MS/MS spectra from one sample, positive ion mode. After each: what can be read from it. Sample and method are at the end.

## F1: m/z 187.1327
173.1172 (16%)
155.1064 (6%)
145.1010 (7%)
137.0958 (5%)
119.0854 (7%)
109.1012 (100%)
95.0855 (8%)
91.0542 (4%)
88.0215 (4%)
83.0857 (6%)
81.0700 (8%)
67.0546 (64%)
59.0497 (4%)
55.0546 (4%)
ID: Ion C10H19O3+, likely [M+H]+ of C10H18O3; structure open. (p = 0.99). Observed at 400 s.
Peaks: 59.0497 C3H7O+ loss of C7H12O2; 67.0546 C5H7+ loss of C5H12O3; 81.0700 C6H9+ loss of C4H10O3; 83.0857 C6H11+ loss of C4H8O3; 95.0855 C7H11+ loss of C3H8O3; 109.1012 C8H13+ loss of C2H6O3; 119.0854 C9H11+ loss of CH8O3; 137.0958 C9H13O+ loss of CH6O2; 155.1064 C9H15O2+ loss of CH4O; 173.1172 C9H17O3+ loss of CH2
Possible structures for C10H18O3 [M+H]+ (probability): Methyl 9-oxononanoate, COC(=O)CCCCCCCC=O (0.33); other (0.67)

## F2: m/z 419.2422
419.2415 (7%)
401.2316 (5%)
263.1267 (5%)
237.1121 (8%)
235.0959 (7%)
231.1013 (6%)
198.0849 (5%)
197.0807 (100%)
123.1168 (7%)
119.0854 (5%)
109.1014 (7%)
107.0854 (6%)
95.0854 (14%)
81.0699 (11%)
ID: Composition C24H35O6+; not identified further. Class: Prenol lipids. (p = 0.99). Observed at 402 s.
Peaks: 81.0699 C6H9+; 95.0854 C7H11+; 107.0854 C8H11+; 109.1014 C8H13+; 119.0854 C9H11+; 123.1168 C9H15+; 197.0807 C10H13O4+; 231.1013 C14H15O3+ loss of C10H20O3; 235.0959 C13H15O4+ loss of C11H20O2; 237.1121 C13H17O4+ loss of C11H18O2; 263.1267 C15H19O4+ loss of C9H16O2; 401.2316 C24H33O5+ loss of H2O; 419.2415 precursor

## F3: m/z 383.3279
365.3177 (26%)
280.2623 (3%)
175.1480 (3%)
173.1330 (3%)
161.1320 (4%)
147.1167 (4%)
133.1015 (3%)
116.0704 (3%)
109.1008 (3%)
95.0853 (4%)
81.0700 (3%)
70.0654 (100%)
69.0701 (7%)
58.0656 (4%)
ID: Level 3: C22H42N2O3 | [M+H]+ | FA 17:1 amide of ornithine or isomer. Observed at 403 s.
Peaks: 69.0701 C5H9+; 70.0654 C4H8N+; 81.0700 C6H9+; 95.0853 C7H11+; 116.0704 C5H10NO2+; 133.1015 C10H13+

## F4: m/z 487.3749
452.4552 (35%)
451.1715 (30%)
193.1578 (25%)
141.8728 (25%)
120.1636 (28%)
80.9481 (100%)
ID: Unknown. Observed at 403 s.

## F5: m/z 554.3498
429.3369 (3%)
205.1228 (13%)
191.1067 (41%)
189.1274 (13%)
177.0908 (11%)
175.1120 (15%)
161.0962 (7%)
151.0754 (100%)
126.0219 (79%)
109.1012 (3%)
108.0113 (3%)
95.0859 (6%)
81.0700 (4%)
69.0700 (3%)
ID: Ion C30H52NO6S+, likely [M+H]+ of C30H51NO6S; structure open. Class: Prenol lipids. (p = 0.95). Observed at 404 s.
Peaks: 81.0700 C6H9+; 95.0859 C7H11+; 126.0219 C2H8NO3S+; 151.0754 C9H11O2+; 161.0962 C11H13O+; 175.1120 C12H15O+; 177.0908 C11H13O2+; 189.1274 C13H17O+; 191.1067 C12H15O2+; 205.1228 C13H17O2+
Possible structures for C30H51NO6S [M+H]+ (probability): Cc1c(O)cc2c(c1C)OC(C)(CCCC(C)CCCC(C)CCCC(C)C(=O)NCCS(=O)(=O)O)CC2 (in silico) (0.20); other (0.80)

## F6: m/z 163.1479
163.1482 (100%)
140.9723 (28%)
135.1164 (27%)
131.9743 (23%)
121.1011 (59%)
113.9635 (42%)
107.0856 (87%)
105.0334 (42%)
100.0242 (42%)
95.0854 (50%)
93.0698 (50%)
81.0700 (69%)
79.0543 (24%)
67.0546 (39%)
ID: Composition C12H19+; not identified further. (p = 0.99). Observed at 407 s.
Peaks: 67.0546 C5H7+ loss of C7H12; 79.0543 C6H7+ loss of C6H12; 81.0700 C6H9+ loss of C6H10; 93.0698 C7H9+ loss of C5H10; 95.0854 C7H11+ loss of C5H8; 107.0856 C8H11+ loss of C4H8; 121.1011 C9H13+ loss of C3H6; 135.1164 C10H15+ loss of C2H4; 163.1482 precursor

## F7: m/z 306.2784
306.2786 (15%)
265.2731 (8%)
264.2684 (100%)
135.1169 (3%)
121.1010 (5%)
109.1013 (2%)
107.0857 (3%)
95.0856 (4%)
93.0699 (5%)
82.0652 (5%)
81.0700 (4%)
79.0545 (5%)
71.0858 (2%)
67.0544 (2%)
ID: Tentative composition C20H36NO+. (p = 0.74). Observed at 409 s.
Peaks: 79.0545 C6H7+; 81.0700 C6H9+; 82.0652 C5H8N+; 93.0699 C7H9+; 121.1010 C9H13+ loss of C11H23NO; 264.2684 C18H34N+ loss of C2H2O; 306.2786 precursor

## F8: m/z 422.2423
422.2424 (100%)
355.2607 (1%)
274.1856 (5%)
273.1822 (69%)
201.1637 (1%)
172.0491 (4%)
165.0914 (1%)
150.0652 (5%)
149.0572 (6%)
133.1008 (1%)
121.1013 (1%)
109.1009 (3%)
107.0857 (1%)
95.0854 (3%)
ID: No annotation. Observed at 410 s.

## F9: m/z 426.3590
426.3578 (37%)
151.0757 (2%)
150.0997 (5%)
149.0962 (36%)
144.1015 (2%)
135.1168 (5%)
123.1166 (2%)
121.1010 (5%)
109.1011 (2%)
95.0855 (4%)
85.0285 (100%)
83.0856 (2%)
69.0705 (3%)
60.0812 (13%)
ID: Composition C25H48NO4+; not identified further. (p = 1.00). Observed at 411 s.
Peaks: 60.0812 C3H10N+; 85.0285 C4H5O2+; 95.0855 C7H11+; 121.1010 C9H13+; 135.1168 C10H15+; 149.0962 C10H13O+; 426.3578 precursor

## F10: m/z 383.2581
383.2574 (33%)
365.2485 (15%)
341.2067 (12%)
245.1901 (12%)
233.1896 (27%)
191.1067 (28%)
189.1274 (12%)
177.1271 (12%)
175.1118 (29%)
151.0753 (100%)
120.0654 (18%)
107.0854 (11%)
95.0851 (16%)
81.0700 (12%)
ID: The ion is best explained as C25H35O3+. Observed at 412 s.
Peaks: 81.0700 C6H9+; 95.0851 C7H11+; 107.0854 C8H11+; 151.0753 C9H11O2+; 175.1118 C12H15O+; 177.1271 C12H17O+; 189.1274 C13H17O+ loss of C12H18O2; 191.1067 C12H15O2+ loss of C13H20O; 233.1896 C16H25O+ loss of C9H10O2; 245.1901 C17H25O+ loss of C8H10O2; 365.2485 C25H33O2+ loss of H2O; 383.2574 precursor

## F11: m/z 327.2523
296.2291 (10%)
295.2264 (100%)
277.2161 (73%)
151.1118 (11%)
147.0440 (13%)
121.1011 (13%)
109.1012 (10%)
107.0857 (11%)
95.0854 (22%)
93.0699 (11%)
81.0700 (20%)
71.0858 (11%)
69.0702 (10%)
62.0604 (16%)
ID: Ion C19H35O4+, likely [M+H]+ of C19H34O4; structure open. (p = 0.96). Observed at 415 s.
Peaks: 69.0702 C5H9+; 71.0858 C5H11+; 81.0700 C6H9+; 93.0699 C7H9+; 95.0854 C7H11+; 107.0857 C8H11+; 109.1012 C8H13+; 121.1011 C9H13+; 151.1118 C10H15O+ loss of C9H20O3; 277.2161 C18H29O2+ loss of CH6O2; 295.2264 C18H31O3+ loss of CH4O

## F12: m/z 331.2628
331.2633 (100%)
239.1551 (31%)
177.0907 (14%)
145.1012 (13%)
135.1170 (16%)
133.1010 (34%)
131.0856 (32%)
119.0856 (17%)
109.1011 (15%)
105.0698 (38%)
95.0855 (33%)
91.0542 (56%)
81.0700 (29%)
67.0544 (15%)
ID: Composition C22H35O2+; not identified further. (p = 1.00). Observed at 416 s.
Peaks: 67.0544 C5H7+; 81.0700 C6H9+; 91.0542 C7H7+; 95.0855 C7H11+; 105.0698 C8H9+; 109.1011 C8H13+; 119.0856 C9H11+; 131.0856 C10H11+; 133.1010 C10H13+ loss of C12H22O2; 135.1170 C10H15+ loss of C12H20O2; 145.1012 C11H13+ loss of C11H22O2; 177.0907 C11H13O2+ loss of C11H22; 331.2633 precursor

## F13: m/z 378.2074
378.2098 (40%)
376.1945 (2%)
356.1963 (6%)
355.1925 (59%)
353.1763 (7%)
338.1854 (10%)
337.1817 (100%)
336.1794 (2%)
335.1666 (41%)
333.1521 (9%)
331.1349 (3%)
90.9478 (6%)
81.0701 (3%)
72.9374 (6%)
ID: Unassigned. Observed at 418 s.

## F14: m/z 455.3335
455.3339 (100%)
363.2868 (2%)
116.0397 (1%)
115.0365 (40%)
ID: Ion C24H48NaO6+, likely [M+Na]+ of C24H48O6; structure open. Class: Fatty Acyls. (p = 1.00). Observed at 418 s.
Peaks: 115.0365 C3H8NaO3+; 363.2868 C21H40NaO3+ loss of C3H8O3; 455.3339 precursor

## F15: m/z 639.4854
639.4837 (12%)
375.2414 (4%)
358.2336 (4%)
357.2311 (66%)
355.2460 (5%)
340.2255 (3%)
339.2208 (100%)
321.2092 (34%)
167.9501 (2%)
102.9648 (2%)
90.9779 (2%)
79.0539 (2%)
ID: Unassigned. Observed at 419 s.

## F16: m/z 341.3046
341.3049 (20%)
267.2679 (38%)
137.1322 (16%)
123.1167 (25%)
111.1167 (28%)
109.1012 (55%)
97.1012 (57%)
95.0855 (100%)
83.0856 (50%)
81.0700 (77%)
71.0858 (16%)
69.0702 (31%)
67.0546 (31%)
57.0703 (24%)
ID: Composition C21H41O3+; not identified further. (p = 1.00). Observed at 419 s.
Peaks: 57.0703 C4H9+; 67.0546 C5H7+; 69.0702 C5H9+; 71.0858 C5H11+; 81.0700 C6H9+; 83.0856 C6H11+; 95.0855 C7H11+; 97.1012 C7H13+; 109.1012 C8H13+; 111.1167 C8H15+; 123.1167 C9H15+; 137.1322 C10H17+; 267.2679 C18H35O+ loss of C3H6O2; 341.3049 precursor

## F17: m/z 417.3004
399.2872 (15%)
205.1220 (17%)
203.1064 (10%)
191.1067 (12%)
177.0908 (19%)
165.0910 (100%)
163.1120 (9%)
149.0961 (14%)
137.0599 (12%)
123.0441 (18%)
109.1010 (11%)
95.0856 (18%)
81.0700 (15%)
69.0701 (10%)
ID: Composition C26H41O4+; not identified further. Class: Prenol lipids. (p = 1.00). Observed at 421 s.
Peaks: 69.0701 C5H9+; 81.0700 C6H9+; 95.0856 C7H11+; 109.1010 C8H13+; 123.0441 C7H7O2+; 137.0599 C8H9O2+; 149.0961 C10H13O+; 163.1120 C11H15O+; 165.0910 C10H13O2+; 177.0908 C11H13O2+; 191.1067 C12H15O2+; 203.1064 C13H15O2+; 205.1220 C13H17O2+

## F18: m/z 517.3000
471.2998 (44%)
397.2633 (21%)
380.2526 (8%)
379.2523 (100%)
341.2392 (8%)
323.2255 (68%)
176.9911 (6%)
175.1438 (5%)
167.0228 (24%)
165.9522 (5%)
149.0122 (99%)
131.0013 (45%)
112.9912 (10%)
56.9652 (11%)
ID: Not annotated. Observed at 421 s.

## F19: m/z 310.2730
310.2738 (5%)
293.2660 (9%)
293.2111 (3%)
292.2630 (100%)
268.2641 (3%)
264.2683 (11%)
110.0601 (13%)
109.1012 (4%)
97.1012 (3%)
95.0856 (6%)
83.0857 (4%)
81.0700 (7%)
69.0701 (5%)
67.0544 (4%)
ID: Composition C19H36NO2+; not identified further. (p = 1.00). Observed at 421 s.
Peaks: 67.0544 C5H7+; 69.0701 C5H9+; 81.0700 C6H9+; 95.0856 C7H11+; 110.0601 C6H8NO+; 264.2683 C18H34N+ loss of CH2O2; 292.2630 C19H34NO+ loss of H2O; 310.2738 precursor

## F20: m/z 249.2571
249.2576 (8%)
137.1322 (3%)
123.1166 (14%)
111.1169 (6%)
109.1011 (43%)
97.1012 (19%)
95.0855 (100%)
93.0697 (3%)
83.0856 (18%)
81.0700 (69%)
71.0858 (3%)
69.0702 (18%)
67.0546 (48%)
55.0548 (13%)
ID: Composition C18H33+; not identified further. (p = 1.00). Observed at 421 s.
Peaks: 55.0548 C4H7+ loss of C14H26; 67.0546 C5H7+ loss of C13H26; 69.0702 C5H9+ loss of C13H24; 81.0700 C6H9+ loss of C12H24; 83.0856 C6H11+ loss of C12H22; 95.0855 C7H11+ loss of C11H22; 97.1012 C7H13+ loss of C11H20; 109.1011 C8H13+ loss of C10H20; 111.1169 C8H15+ loss of C10H18; 123.1166 C9H15+ loss of C9H18; 249.2576 precursor

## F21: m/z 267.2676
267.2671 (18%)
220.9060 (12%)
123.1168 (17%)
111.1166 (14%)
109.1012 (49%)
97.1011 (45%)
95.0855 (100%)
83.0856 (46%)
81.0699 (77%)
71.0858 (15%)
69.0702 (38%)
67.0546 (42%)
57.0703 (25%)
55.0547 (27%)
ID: Composition C18H35O+; not identified further. Class: Fatty Acyls. (p = 1.00). Observed at 421 s.
Peaks: 55.0547 C4H7+; 57.0703 C4H9+; 67.0546 C5H7+; 69.0702 C5H9+ loss of C13H26O; 71.0858 C5H11+ loss of C13H24O; 81.0699 C6H9+ loss of C12H26O; 83.0856 C6H11+ loss of C12H24O; 95.0855 C7H11+ loss of C11H24O; 97.1011 C7H13+ loss of C11H22O; 109.1012 C8H13+ loss of C10H22O; 111.1166 C8H15+ loss of C10H20O; 123.1168 C9H15+ loss of C9H20O; 267.2671 precursor

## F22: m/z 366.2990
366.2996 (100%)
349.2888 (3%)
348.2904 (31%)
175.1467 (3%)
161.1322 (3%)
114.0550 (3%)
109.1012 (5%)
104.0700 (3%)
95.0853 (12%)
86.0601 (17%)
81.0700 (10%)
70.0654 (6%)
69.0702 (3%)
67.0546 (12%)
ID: Composition C22H40NO3+; not identified further. (p = 0.99). Observed at 423 s.
Peaks: 67.0546 C5H7+; 69.0702 C5H9+; 70.0654 C4H8N+; 81.0700 C6H9+; 86.0601 C4H8NO+; 95.0853 C7H11+; 104.0700 C4H10NO2+; 109.1012 C8H13+; 114.0550 C5H8NO2+; 161.1322 C12H17+; 348.2904 C22H38NO2+ loss of H2O; 366.2996 precursor

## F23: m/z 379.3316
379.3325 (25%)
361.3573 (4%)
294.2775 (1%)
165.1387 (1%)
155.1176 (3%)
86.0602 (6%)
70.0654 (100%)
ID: Composition C23H43N2O2+; not identified further. This ion alone may not settle the call. (p = 0.92). Observed at 424 s.
Peaks: 70.0654 C4H8N+; 86.0602 C4H8NO+; 379.3325 precursor

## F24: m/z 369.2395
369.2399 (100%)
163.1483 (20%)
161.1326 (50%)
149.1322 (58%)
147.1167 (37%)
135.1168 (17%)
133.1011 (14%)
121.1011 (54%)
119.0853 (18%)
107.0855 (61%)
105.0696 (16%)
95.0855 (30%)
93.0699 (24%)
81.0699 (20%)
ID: Tentative: 3Beta-Hydroxy-23,24-Bisnorchol-5-Enic Acid (C22H34O3, [M+Na]+), C1CC2C3CC=C4CC(O)CCC4(C)C3CCC2(C)C1C(C)C(=O)O, or a close isomer. Class: Lipids and lipid-like molecules / Steroids and steroid derivatives. Observed at 426 s.
Peaks: 81.0699 C6H9+; 93.0699 C7H9+; 95.0855 C7H11+; 105.0696 C8H9+; 107.0855 C8H11+; 119.0853 C9H11+; 121.1011 C9H13+; 133.1011 C10H13+; 135.1168 C10H15+; 147.1167 C11H15+; 149.1322 C11H17+; 161.1326 C12H17+; 163.1483 C12H19+; 369.2399 precursor

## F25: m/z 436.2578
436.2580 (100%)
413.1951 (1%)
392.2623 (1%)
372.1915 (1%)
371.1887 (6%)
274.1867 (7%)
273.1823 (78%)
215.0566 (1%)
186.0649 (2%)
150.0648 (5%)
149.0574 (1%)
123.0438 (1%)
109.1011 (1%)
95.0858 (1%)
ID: Not annotated. Observed at 429 s.

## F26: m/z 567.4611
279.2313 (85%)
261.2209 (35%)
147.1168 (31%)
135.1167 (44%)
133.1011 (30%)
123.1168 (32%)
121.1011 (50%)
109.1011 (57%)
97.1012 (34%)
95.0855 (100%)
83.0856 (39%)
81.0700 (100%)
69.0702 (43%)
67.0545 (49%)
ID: Tentative composition C34H63O6+. (p = 0.53). Observed at 429 s.
Peaks: 67.0545 C5H7+; 69.0702 C5H9+; 81.0700 C6H9+; 83.0856 C6H11+; 95.0855 C7H11+; 97.1012 C7H13+; 109.1011 C8H13+; 121.1011 C9H13+; 123.1168 C9H15+; 133.1011 C10H13+; 135.1167 C10H15+; 147.1168 C11H15+; 261.2209 C18H29O+; 279.2313 C18H31O2+

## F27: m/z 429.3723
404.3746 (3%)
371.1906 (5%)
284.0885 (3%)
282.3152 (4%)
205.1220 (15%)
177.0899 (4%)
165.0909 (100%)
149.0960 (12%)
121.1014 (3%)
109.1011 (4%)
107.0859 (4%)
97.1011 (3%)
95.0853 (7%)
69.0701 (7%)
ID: Composition C29H49O2+; not identified further. Class: Prenol lipids. (p = 0.99). Observed at 430 s.
Peaks: 69.0701 C5H9+; 95.0853 C7H11+; 149.0960 C10H13O+; 165.0909 C10H13O2+; 205.1220 C13H17O2+

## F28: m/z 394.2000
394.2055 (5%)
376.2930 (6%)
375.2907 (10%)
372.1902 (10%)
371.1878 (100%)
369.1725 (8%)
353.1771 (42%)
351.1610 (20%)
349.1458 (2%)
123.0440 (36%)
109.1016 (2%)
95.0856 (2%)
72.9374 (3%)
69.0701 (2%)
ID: Unassigned. Observed at 430 s.

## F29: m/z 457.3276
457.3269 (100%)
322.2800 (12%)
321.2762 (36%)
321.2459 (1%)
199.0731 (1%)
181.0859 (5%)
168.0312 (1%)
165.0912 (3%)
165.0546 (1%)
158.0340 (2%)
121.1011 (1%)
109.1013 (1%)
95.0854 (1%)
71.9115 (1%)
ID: No annotation. Observed at 433 s.

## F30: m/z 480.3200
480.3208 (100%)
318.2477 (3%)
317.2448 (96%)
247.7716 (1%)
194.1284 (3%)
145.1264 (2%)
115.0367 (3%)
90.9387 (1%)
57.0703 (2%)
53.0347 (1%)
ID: No confident match or formula. Observed at 434 s.

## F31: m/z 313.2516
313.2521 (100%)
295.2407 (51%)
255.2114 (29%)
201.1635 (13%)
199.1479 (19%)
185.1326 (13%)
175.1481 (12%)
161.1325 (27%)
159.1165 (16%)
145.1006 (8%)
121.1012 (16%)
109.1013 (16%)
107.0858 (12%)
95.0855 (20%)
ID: Composition C22H33O+; not identified further. (p = 0.98). Observed at 437 s.
Peaks: 95.0855 C7H11+; 107.0858 C8H11+; 109.1013 C8H13+; 121.1012 C9H13+ loss of C13H20O; 145.1006 C11H13+ loss of C11H20O; 159.1165 C12H15+ loss of C10H18O; 161.1325 C12H17+ loss of C10H16O; 175.1481 C13H19+ loss of C9H14O; 185.1326 C14H17+ loss of C8H16O; 199.1479 C15H19+ loss of C7H14O; 201.1635 C15H21+ loss of C7H12O; 255.2114 C19H27+ loss of C3H6O; 295.2407 C22H31+ loss of H2O; 313.2521 precursor
Possible structures (probability): CC(C=O)C1CCC2C3=CC=C4CCCCC4(C)C3CCC21C as [M+H]+ (0.11); CC(C=O)C1CCC2C3CC=C4CC(O)CCC4(C)C3CCC12C as [M+H-H2O]+ (0.08); CC(=O)C1CCC2C3=CC=C4CC(C)CCC4(C)C3CCC12C as [M+H]+ (0.04); CC(=O)C1C(C)CC2C3CCC4CC=CCC4(C)C3=CCC21C as [M+H]+ (0.04); other (0.73)

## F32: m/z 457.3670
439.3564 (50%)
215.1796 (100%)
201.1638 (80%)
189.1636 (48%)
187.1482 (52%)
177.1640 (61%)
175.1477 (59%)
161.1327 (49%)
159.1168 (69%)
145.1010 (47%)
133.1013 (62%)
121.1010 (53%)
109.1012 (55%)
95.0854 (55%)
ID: Ion C30H49O3+, likely [M+H]+ of C30H48O3; structure open. Class: Prenol lipids. (p = 0.74). Observed at 438 s.
Peaks: 95.0854 C7H11+; 109.1012 C8H13+; 121.1010 C9H13+; 133.1013 C10H13+; 145.1010 C11H13+; 159.1168 C12H15+; 161.1327 C12H17+; 175.1477 C13H19+; 177.1640 C13H21+; 187.1482 C14H19+; 189.1636 C14H21+; 201.1638 C15H21+; 215.1796 C16H23+; 439.3564 C30H47O2+ loss of H2O

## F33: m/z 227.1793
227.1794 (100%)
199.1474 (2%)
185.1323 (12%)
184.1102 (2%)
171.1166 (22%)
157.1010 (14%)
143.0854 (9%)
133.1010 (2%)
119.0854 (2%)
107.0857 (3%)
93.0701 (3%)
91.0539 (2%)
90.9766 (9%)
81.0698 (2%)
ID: Composition C17H23+; not identified further. Possibly formed in the source. (p = 1.00). Observed at 438 s.
Peaks: 81.0698 C6H9+ loss of C11H14; 91.0539 C7H7+ loss of C10H16; 93.0701 C7H9+ loss of C10H14; 107.0857 C8H11+ loss of C9H12; 119.0854 C9H11+ loss of C8H12; 133.1010 C10H13+ loss of C7H10; 143.0854 C11H11+ loss of C6H12; 157.1010 C12H13+ loss of C5H10; 171.1166 C13H15+ loss of C4H8; 185.1323 C14H17+ loss of C3H6; 199.1474 C15H19+ loss of C2H4; 227.1794 precursor

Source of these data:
Species: Homo sapiens
Acquired on: Q Exactive
Preparation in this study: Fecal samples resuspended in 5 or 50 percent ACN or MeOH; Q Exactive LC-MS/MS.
Extract: 50% methanol
Material: feces
Title: Fecal characterization test dataset
Keywords: feces
MassIVE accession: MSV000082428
